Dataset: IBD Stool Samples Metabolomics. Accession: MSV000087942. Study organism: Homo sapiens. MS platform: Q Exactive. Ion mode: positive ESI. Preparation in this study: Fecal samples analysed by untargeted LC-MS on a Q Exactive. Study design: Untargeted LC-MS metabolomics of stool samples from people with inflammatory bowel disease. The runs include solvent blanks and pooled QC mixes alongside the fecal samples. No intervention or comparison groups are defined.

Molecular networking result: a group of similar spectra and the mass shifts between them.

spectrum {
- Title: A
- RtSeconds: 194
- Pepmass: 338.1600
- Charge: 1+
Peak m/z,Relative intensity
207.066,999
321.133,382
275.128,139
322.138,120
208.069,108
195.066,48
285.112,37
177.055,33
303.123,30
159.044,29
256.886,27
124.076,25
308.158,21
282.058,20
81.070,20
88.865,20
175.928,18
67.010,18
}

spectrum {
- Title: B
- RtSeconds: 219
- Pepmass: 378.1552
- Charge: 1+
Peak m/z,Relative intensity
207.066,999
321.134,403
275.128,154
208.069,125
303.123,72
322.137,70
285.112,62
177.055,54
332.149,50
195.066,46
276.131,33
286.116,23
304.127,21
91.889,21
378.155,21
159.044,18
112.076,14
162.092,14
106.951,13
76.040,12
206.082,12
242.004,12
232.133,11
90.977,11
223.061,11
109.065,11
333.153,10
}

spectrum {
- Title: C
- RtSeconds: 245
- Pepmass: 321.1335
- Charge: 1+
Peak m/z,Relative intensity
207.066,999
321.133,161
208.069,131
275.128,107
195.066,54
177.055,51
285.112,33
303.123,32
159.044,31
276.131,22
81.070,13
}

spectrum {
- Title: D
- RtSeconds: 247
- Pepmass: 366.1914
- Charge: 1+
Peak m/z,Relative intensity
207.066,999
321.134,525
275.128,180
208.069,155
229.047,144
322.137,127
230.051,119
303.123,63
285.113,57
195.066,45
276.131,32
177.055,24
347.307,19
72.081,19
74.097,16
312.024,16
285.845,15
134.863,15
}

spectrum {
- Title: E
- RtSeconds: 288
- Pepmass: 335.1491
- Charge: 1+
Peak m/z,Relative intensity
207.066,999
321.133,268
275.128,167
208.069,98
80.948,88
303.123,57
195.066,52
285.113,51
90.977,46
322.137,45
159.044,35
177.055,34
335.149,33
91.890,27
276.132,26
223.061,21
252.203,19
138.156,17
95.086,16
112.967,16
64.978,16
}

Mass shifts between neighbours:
B = A +C2O (39.995)
D = A +C2H4 (28.031)
A = C +H3N (17.026)
B = E +CHNO (43.006)

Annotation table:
A: [M+NH4]+, C17H20O6, COc1c(C)c2c(c(O)c1CC=C(C)CCC(=O)O)C(=O)OC2, mycophenolic acid [level 2]
B: The ion is C19H24NO7+. Class: Carboxylic acids and derivatives.
D: The ion is C19H28NO6+.
C: Fragment formulas: 275.128 C16H19O4+, 207.066 C11H11O4+, 195.066 C10H11O4+. Neutral formula C17H20O6 ([M+H]+); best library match mycophenolic acid, SMILES COc1c(C)c2c(c(O)c1CC=C(C)CCC(=O)O)C(=O)OC2. Possibly an in-source product of D.
E: [M+H]+ of C18H22O6; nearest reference COC(=O)CCC(C)=CCc1c(O)c2c(c(C)c1OC)COC2=O, or a close isomer.
